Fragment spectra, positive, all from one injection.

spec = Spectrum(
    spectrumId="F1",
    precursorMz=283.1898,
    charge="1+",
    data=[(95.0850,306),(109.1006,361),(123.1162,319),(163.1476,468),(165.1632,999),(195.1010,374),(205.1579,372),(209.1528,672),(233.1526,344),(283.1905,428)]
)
Ion C16H27O4+, likely [M+H]+ of C16H26O4; structure open. Observed at 551 s.
Assigned peaks: m/z 95.0850 C7H11+; m/z 109.1006 C8H13+; m/z 123.1162 C9H15+; m/z 163.1476 C12H19+; m/z 165.1632 C12H21+; m/z 195.1010 C11H15O3+ (C5H12O lost); m/z 205.1579 C14H21O+ (C2H6O3 lost); m/z 209.1528 C13H21O2+ (C3H6O2 lost); m/z 233.1526 C15H21O2+ (CH6O2 lost); m/z 283.1905 C16H27O4+ (precursor)

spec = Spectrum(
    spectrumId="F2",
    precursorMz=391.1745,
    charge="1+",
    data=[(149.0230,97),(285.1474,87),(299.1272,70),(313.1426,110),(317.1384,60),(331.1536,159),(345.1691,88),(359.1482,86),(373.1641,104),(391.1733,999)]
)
The ion is C21H27O7+. Observed at 415 s.
Assigned peaks: m/z 149.0230 C8H5O3+; m/z 285.1474 C18H21O3+; m/z 299.1272 C18H19O4+ (C3H8O3 lost); m/z 313.1426 C19H21O4+ (C2H6O3 lost); m/z 331.1536 C19H23O5+ (C2H4O2 lost); m/z 345.1691 C20H25O5+ (CH2O2 lost); m/z 359.1482 C20H23O6+ (CH4O lost); m/z 373.1641 C21H25O6+ (H2O lost); m/z 391.1733 C21H27O7+ (precursor)

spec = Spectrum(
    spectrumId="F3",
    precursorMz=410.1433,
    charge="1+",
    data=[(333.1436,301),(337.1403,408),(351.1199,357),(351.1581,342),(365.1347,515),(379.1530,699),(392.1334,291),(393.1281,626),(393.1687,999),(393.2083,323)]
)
Unassigned. Observed at 203 s.

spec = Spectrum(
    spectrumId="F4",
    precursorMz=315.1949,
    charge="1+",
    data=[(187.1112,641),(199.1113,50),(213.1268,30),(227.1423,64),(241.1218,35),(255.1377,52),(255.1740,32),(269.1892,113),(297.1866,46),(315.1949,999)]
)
Level 3: C20H26O3 | [M+H]+ | 1,4a-dimethyl-9-oxo-7-propan-2-yl-3,4,10,10a-tetrahydro-2H-phenanthrene-1-carboxylic acid or isomer | CC(C)c1ccc2c(c1)C(=O)CC1C(C)(C(=O)O)CCCC21C. Compound class: Lipids and lipid-like molecules > Prenol lipids. Observed at 554 s.
Assigned peaks: m/z 187.1112 C13H15O+; m/z 199.1113 C14H15O+; m/z 213.1268 C15H17O+; m/z 227.1423 C16H19O+ (C4H8O2 lost); m/z 269.1892 C19H25O+ (CH2O2 lost); m/z 315.1949 C20H27O3+ (precursor)

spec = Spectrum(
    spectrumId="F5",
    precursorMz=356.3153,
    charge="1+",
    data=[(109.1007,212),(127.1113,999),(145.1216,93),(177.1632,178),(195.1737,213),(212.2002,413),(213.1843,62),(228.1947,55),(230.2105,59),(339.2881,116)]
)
The ion is C21H42NO3+. Observed at 628 s.
Assigned peaks: m/z 109.1007 C8H13+; m/z 127.1113 C8H15O+; m/z 145.1216 C8H17O2+; m/z 177.1632 C13H21+; m/z 195.1737 C13H23O+; m/z 212.2002 C13H26NO+; m/z 213.1843 C13H25O2+; m/z 228.1947 C13H26NO2+; m/z 230.2105 C13H28NO2+; m/z 339.2881 C21H39O3+ (NH3 lost)

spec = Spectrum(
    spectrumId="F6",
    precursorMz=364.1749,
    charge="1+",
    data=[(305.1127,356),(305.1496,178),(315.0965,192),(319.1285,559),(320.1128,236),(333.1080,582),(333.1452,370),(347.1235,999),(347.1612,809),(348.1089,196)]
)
Not annotated. Observed at 172 s.

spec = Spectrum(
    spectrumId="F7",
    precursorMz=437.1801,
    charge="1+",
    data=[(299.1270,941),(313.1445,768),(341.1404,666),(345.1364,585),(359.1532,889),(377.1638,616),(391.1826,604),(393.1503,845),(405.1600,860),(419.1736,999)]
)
Unknown. Observed at 340 s.

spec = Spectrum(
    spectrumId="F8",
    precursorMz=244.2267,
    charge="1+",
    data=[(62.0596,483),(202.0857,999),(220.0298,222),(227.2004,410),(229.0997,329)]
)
Lipid: NAE 12:0 (C14H29NO2, [M+H]+). Observed at 530 s.
Assigned peaks: m/z 62.0596 C2H8NO+; m/z 227.2004 C14H27O2+ (NH3 lost)

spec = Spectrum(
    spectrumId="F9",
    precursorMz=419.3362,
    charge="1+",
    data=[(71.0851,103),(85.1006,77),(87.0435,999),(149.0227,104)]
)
Ion C23H47O6+, likely [M+H]+ of C23H46O6; structure open. Observed at 645 s.
Chance of each structure for C23H46O6 [M+H]+: 0.26 2-[2-[2-(2-tridecoxyethoxy)ethoxy]ethoxy]ethyl acetate, CCCCCCCCCCCCCOCCOCCOCCOCCOC(C)=O; 0.03 CCCCOCCOCCOCCOCCCC(=O)OCCC(C)CC(C)(C)C; 0.71 none of these
Assigned peaks: m/z 71.0851 C5H11+; m/z 85.1006 C6H13+; m/z 87.0435 C4H7O2+

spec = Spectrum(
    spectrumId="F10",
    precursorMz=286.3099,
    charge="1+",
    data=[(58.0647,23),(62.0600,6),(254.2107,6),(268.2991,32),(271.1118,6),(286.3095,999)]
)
Ion C18H40NO+, likely [M+H]+ of C18H39NO; structure open. Observed at 557 s.
Assigned peaks: m/z 58.0647 C3H8N+; m/z 62.0600 C2H8NO+; m/z 268.2991 C18H38N+ (H2O lost); m/z 286.3095 C18H40NO+ (precursor)

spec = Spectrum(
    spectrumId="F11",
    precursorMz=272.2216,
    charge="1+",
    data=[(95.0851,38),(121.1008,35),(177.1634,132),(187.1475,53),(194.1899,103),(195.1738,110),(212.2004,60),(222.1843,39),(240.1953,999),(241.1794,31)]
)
Ion C15H30NO3+, likely [M+H]+ of C15H29NO3; structure open. Observed at 516 s.
Assigned peaks: m/z 177.1634 C13H21+ (C2H9NO3 lost); m/z 187.1475 C14H19+ (CH11NO3 lost); m/z 194.1899 C13H24N+ (C2H6O3 lost); m/z 195.1738 C13H23O+ (C2H7NO2 lost); m/z 212.2004 C13H26NO+ (C2H4O2 lost); m/z 240.1953 C14H26NO2+ (CH4O lost)

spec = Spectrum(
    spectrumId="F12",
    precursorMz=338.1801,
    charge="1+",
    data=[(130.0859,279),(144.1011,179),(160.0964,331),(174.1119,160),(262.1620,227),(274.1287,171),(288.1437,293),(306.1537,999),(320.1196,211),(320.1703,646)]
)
Ion C14H28NO8+, likely [M+H]+ of C14H27NO8; structure open. Observed at 53 s.
Assigned peaks: m/z 130.0859 C6H12NO2+; m/z 144.1011 C7H14NO2+; m/z 160.0964 C7H14NO3+; m/z 174.1119 C8H16NO3+; m/z 288.1437 C13H22NO6+ (CH6O2 lost); m/z 306.1537 C13H24NO7+ (CH4O lost); m/z 320.1703 C14H26NO7+ (H2O lost)

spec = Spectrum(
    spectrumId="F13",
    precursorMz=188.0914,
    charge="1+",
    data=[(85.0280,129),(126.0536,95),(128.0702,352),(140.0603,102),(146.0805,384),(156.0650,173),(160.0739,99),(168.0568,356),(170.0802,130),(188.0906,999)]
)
The ion is C8H14NO4+. Observed at 59 s.
Assigned peaks: m/z 85.0280 C4H5O2+; m/z 126.0536 C6H8NO2+ (C2H6O2 lost); m/z 128.0702 C6H10NO2+ (C2H4O2 lost); m/z 146.0805 C6H12NO3+ (C2H2O lost); m/z 156.0650 C7H10NO3+ (CH4O lost); m/z 170.0802 C8H12NO3+ (H2O lost); m/z 188.0906 C8H14NO4+ (precursor)

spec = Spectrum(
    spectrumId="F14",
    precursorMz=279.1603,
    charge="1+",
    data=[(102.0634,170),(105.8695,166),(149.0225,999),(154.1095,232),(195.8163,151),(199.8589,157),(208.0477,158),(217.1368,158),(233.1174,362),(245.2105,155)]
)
Unassigned. Observed at 911 s.

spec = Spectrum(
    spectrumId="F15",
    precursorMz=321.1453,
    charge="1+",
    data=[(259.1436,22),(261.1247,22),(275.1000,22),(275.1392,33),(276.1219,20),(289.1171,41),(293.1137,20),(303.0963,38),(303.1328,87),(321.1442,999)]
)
The ion is C16H21N2O5+. Observed at 166 s.
Assigned peaks: m/z 259.1436 C15H19N2O2+ (CH2O3 lost); m/z 276.1219 C15H18NO4+ (CH3NO lost); m/z 289.1171 C15H17N2O4+ (CH4O lost); m/z 303.1328 C16H19N2O4+ (H2O lost); m/z 321.1442 C16H21N2O5+ (precursor)

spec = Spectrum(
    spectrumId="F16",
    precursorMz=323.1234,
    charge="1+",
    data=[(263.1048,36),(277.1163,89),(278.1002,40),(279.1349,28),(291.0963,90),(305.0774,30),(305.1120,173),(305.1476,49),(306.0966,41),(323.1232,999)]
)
Tentative composition C15H19N2O6+. Observed at 62 s.
Assigned peaks: m/z 277.1163 C14H17N2O4+ (CH2O2 lost); m/z 278.1002 C14H16NO5+ (CH3NO lost); m/z 291.0963 C14H15N2O5+ (CH4O lost); m/z 305.1120 C15H17N2O5+ (H2O lost); m/z 306.0966 C15H16NO6+ (NH3 lost); m/z 323.1232 C15H19N2O6+ (precursor)

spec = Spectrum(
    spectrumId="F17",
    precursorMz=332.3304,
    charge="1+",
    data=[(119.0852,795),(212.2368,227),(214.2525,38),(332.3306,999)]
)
The ion is C23H42N+. Class: Benzene and substituted derivatives. Observed at 554 s.
Assigned peaks: m/z 119.0852 C9H11+; m/z 212.2368 C14H30N+; m/z 214.2525 C14H32N+; m/z 332.3306 C23H42N+ (precursor)

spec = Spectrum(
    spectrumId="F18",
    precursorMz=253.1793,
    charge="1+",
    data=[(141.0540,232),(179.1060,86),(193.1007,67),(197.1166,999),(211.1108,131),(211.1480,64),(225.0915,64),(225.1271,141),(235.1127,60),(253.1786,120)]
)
Ion C15H25O3+, likely [M+H]+ of C15H24O3; structure open. Observed at 538 s.
Assigned peaks: m/z 141.0540 C7H9O3+; m/z 179.1060 C11H15O2+ (C4H10O lost); m/z 197.1166 C11H17O3+ (C4H8 lost); m/z 253.1786 C15H25O3+ (precursor)

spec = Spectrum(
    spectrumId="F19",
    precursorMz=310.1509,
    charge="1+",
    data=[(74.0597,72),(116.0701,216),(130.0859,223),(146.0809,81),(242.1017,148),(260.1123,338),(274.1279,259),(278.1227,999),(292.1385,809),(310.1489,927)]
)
Ion C12H24NO8+, likely [M+H]+ of C12H23NO8; structure open. Observed at 50 s.
Assigned peaks: m/z 74.0597 C3H8NO+; m/z 116.0701 C5H10NO2+; m/z 130.0859 C6H12NO2+; m/z 146.0809 C6H12NO3+; m/z 242.1017 C11H16NO5+ (CH8O3 lost); m/z 260.1123 C11H18NO6+ (CH6O2 lost); m/z 274.1279 C12H20NO6+ (2 H2O lost); m/z 278.1227 C11H20NO7+ (CH4O lost); m/z 292.1385 C12H22NO7+ (H2O lost); m/z 310.1489 C12H24NO8+ (precursor)

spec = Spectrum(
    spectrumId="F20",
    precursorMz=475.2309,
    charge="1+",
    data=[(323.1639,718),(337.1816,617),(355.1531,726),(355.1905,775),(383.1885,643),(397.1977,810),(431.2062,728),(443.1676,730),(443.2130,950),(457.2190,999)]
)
The ion is C26H35O8+. Observed at 496 s.
Chance of each structure for C26H34O8 [M+H]+: 0.06 Terretonin D, C=C1CC2C3(C)CCC(=O)C(C)(C)C3C(=O)C(O)C2(C)C2C(=O)OC(C)(C(=O)OC)C(=O)C12C; 0.05 Terreustoxin E, C=C1CC2C3(C)CCC(=O)C(C)(C)C3C(=O)C(O)C2(C)C2(C(=O)OC)C(=O)C(C)OC(=O)C12C; 0.89 none of these
Assigned peaks: m/z 323.1639 C21H23O3+; m/z 355.1531 C21H23O5+; m/z 397.1977 C24H29O5+ (C2H6O3 lost); m/z 431.2062 C24H31O7+ (C2H4O lost); m/z 457.2190 C26H33O7+ (H2O lost)

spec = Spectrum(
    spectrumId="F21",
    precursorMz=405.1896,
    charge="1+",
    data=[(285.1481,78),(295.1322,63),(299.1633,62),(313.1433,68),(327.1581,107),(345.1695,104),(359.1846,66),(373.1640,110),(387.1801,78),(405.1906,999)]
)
Ion C22H29O7+, likely [M+H]+ of C22H28O7; structure open. Observed at 458 s.
Assigned peaks: m/z 285.1481 C18H21O3+; m/z 295.1322 C19H19O3+; m/z 299.1633 C19H23O3+; m/z 313.1433 C19H21O4+ (C3H8O3 lost); m/z 327.1581 C20H23O4+ (C2H6O3 lost); m/z 345.1695 C20H25O5+ (C2H4O2 lost); m/z 359.1846 C21H27O5+ (CH2O2 lost); m/z 373.1640 C21H25O6+ (CH4O lost); m/z 387.1801 C22H27O6+ (H2O lost); m/z 405.1906 C22H29O7+ (precursor)

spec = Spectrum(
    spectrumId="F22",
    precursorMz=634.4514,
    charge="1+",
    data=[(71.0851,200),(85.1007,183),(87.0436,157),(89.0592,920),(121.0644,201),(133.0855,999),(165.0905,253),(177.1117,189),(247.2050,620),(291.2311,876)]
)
Putatively Nonoxynol-9 (C33H60O10, [M+NH4]+): O(CCOCCO)CCOCCOCCOCCOCCOCCOCCOc1ccc(CCCCCCCCC)cc1. Belongs to Benzenoids > Phenol ethers. Observed at 595 s.
Assigned peaks: m/z 71.0851 C5H11+; m/z 85.1007 C6H13+; m/z 87.0436 C4H7O2+; m/z 89.0592 C4H9O2+; m/z 121.0644 C8H9O+; m/z 133.0855 C6H13O3+; m/z 165.0905 C10H13O2+; m/z 177.1117 C8H17O4+; m/z 247.2050 C17H27O+; m/z 291.2311 C19H31O2+

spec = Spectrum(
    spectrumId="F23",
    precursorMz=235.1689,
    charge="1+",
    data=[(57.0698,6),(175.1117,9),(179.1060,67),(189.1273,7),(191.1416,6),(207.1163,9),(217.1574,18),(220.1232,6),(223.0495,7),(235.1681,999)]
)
The ion is C15H23O2+. Observed at 569 s.
Assigned peaks: m/z 57.0698 C4H9+; m/z 175.1117 C12H15O+ (C3H8O lost); m/z 179.1060 C11H15O2+ (C4H8 lost); m/z 189.1273 C13H17O+ (C2H6O lost); m/z 191.1416 C13H19O+ (C2H4O lost); m/z 217.1574 C15H21O+ (H2O lost); m/z 235.1681 C15H23O2+ (precursor)

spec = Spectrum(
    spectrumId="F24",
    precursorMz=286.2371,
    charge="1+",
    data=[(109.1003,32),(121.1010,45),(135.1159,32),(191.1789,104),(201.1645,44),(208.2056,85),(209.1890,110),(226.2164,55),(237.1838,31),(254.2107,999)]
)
Ion C16H32NO3+, likely [M+H]+ of C16H31NO3; structure open. Observed at 543 s.
Assigned peaks: m/z 121.1010 C9H13+; m/z 191.1789 C14H23+ (C2H9NO3 lost); m/z 208.2056 C14H26N+ (C2H6O3 lost); m/z 209.1890 C14H25O+ (C2H7NO2 lost); m/z 226.2164 C14H28NO+ (C2H4O2 lost); m/z 254.2107 C15H28NO2+ (CH4O lost)

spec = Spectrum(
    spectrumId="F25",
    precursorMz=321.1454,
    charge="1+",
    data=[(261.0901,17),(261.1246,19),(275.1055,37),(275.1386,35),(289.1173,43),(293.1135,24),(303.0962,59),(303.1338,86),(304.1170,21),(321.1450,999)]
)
The ion is C16H21N2O5+. Observed at 141 s.
Assigned peaks: m/z 275.1386 C15H19N2O3+ (CH2O2 lost); m/z 289.1173 C15H17N2O4+ (CH4O lost); m/z 303.1338 C16H19N2O4+ (H2O lost); m/z 304.1170 C16H18NO5+ (NH3 lost); m/z 321.1450 C16H21N2O5+ (precursor)

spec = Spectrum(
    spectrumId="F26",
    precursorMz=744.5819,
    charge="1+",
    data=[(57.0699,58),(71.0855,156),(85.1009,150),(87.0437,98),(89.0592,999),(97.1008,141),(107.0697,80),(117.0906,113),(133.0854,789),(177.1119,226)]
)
Ion C38H82NO12+, likely [M+NH4]+ of C38H78O12; structure open. Class: Organooxygen compounds. Observed at 679 s.
Chance of each structure for C38H78O12 [M+NH4]+: 0.44 CCCCCCCCCCCCCCCCOCCOCCOCCOCCOCCOCCOCCOCCOCCOCCOCCO; 0.56 none of these
Assigned peaks: m/z 57.0699 C4H9+; m/z 71.0855 C5H11+; m/z 85.1009 C6H13+; m/z 87.0437 C4H7O2+; m/z 89.0592 C4H9O2+; m/z 97.1008 C7H13+; m/z 107.0697 C4H11O3+; m/z 117.0906 C6H13O2+; m/z 133.0854 C6H13O3+; m/z 177.1119 C8H17O4+

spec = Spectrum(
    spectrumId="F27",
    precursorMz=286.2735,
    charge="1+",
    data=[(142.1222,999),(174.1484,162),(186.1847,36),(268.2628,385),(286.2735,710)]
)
The ion is C17H36NO2+. Observed at 491 s.
Assigned peaks: m/z 142.1222 C8H16NO+; m/z 174.1484 C9H20NO2+; m/z 268.2628 C17H34NO+ (H2O lost); m/z 286.2735 C17H36NO2+ (precursor)

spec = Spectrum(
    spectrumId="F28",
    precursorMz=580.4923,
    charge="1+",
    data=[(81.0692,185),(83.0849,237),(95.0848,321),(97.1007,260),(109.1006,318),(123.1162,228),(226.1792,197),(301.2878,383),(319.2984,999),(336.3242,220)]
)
Tentative composition C35H66NO5+. Observed at 659 s.
Assigned peaks: m/z 81.0692 C6H9+; m/z 83.0849 C6H11+; m/z 95.0848 C7H11+; m/z 97.1007 C7H13+; m/z 109.1006 C8H13+; m/z 123.1162 C9H15+; m/z 226.1792 C13H24NO2+; m/z 301.2878 C22H37+; m/z 319.2984 C22H39O+; m/z 336.3242 C22H42NO+

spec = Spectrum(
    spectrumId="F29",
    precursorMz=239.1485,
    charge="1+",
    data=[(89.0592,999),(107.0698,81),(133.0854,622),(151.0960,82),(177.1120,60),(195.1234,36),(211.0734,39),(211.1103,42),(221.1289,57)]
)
The ion is C10H23O6+. Class: Organooxygen compounds. May be an in-source fragment. Observed at 136 s.
Assigned peaks: m/z 89.0592 C4H9O2+; m/z 107.0698 C4H11O3+; m/z 133.0854 C6H13O3+; m/z 151.0960 C6H15O4+ (C4H8O2 lost); m/z 177.1120 C8H17O4+ (C2H6O2 lost)

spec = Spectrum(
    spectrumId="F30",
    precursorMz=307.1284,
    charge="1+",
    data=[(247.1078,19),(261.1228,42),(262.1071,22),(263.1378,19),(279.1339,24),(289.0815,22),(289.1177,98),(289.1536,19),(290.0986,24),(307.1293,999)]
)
The ion is C15H19N2O5+. Observed at 108 s.
Assigned peaks: m/z 261.1228 C14H17N2O3+ (CH2O2 lost); m/z 262.1071 C14H16NO4+ (CH3NO lost); m/z 263.1378 C14H19N2O3+ (CO2 lost); m/z 279.1339 C14H19N2O4+ (CO lost); m/z 289.1177 C15H17N2O4+ (H2O lost); m/z 307.1293 C15H19N2O5+ (precursor)

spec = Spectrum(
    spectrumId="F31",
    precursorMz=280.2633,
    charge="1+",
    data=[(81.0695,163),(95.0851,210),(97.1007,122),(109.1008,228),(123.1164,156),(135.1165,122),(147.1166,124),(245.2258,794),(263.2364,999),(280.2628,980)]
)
The ion is C18H34NO+. Observed at 650 s.
Assigned peaks: m/z 81.0695 C6H9+; m/z 95.0851 C7H11+; m/z 97.1007 C7H13+; m/z 109.1008 C8H13+; m/z 123.1164 C9H15+; m/z 135.1165 C10H15+; m/z 147.1166 C11H15+; m/z 245.2258 C18H29+ (H2O + NH3 lost); m/z 263.2364 C18H31O+ (NH3 lost); m/z 280.2628 C18H34NO+ (precursor)

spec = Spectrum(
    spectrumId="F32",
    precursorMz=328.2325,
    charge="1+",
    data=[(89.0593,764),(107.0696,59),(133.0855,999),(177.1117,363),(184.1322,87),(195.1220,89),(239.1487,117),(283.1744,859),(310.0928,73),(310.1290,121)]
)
Ion C14H34NO7+, likely [M+NH4]+ of C14H30O7; structure open. Class: Organooxygen compounds. Observed at 159 s.
Assigned peaks: m/z 89.0593 C4H9O2+; m/z 107.0696 C4H11O3+; m/z 133.0855 C6H13O3+; m/z 177.1117 C8H17O4+; m/z 195.1220 C8H19O5+; m/z 239.1487 C10H23O6+ (C4H11NO lost); m/z 283.1744 C12H27O7+ (C2H7N lost)

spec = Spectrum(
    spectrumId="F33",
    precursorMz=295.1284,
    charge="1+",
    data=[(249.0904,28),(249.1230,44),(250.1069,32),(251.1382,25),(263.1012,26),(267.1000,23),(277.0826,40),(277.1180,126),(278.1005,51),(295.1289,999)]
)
The ion is C14H19N2O5+. Observed at 112 s.
Assigned peaks: m/z 249.1230 C13H17N2O3+ (CH2O2 lost); m/z 250.1069 C13H16NO4+ (CH3NO lost); m/z 251.1382 C13H19N2O3+ (CO2 lost); m/z 263.1012 C13H15N2O4+ (CH4O lost); m/z 277.1180 C14H17N2O4+ (H2O lost); m/z 278.1005 C14H16NO5+ (NH3 lost); m/z 295.1289 C14H19N2O5+ (precursor)

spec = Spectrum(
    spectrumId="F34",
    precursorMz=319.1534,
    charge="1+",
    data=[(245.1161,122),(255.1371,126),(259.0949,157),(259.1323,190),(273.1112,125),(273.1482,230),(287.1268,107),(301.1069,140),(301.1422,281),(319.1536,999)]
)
The ion is C18H23O5+. Observed at 952 s.
Assigned peaks: m/z 245.1161 C15H17O3+ (C3H6O2 lost); m/z 255.1371 C17H19O2+ (CH2O2 + H2O lost); m/z 259.0949 C15H15O4+ (C3H8O lost); m/z 259.1323 C16H19O3+ (C2H4O2 lost); m/z 273.1112 C16H17O4+ (C2H6O lost); m/z 273.1482 C17H21O3+ (CH2O2 lost); m/z 287.1268 C17H19O4+ (CH4O lost); m/z 301.1422 C18H21O4+ (H2O lost); m/z 319.1536 C18H23O5+ (precursor)

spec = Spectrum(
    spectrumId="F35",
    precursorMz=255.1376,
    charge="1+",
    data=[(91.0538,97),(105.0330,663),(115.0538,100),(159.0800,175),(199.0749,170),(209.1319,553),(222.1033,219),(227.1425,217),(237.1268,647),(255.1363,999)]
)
The ion is C17H19O2+. Observed at 536 s.
Assigned peaks: m/z 91.0538 C7H7+; m/z 105.0330 C7H5O+; m/z 115.0538 C9H7+; m/z 159.0800 C11H11O+ (C6H8O lost); m/z 199.0749 C13H11O2+ (C4H8 lost); m/z 209.1319 C16H17+ (CH2O2 lost); m/z 222.1033 C16H14O+•; m/z 227.1425 C16H19O+ (CO lost); m/z 237.1268 C17H17O+ (H2O lost); m/z 255.1363 C17H19O2+ (precursor)

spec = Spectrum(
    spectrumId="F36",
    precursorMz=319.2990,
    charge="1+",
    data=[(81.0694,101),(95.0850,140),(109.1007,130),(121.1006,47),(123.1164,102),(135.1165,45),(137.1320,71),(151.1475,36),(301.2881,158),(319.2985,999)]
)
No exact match. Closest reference: FA 18:2 ([M+H-H2O]+ 263.2369), shifted by +56.0626 (+C4H8). Ion formula C22H39O+. Probably C4H8 more (longer chain); the site is not known. The formula is firmer than the structure. Observed at 714 s.
Assigned peaks: m/z 81.0694 C6H9+; m/z 95.0850 C7H11+; m/z 109.1007 C8H13+; m/z 121.1006 C9H13+; m/z 123.1164 C9H15+; m/z 135.1165 C10H15+; m/z 137.1320 C10H17+; m/z 151.1475 C11H19+; m/z 301.2881 C22H37+ (H2O lost); m/z 319.2985 C22H39O+ (precursor)

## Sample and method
Source given for the study: environmental samples
Mass spectrometer: Q Exactive
Study design: Deep (>500 m) Pacific Ocean seawater samples from several sites were analysed for refractory dissolved organic matter by untargeted mass spectrometry. The design is descriptive across sampling sites, with blanks and standards as controls.
This injection: material: deep seawater dissolved organic matter; setting: Eastern Tropical North Pacific, deep water (>500 m)
Study: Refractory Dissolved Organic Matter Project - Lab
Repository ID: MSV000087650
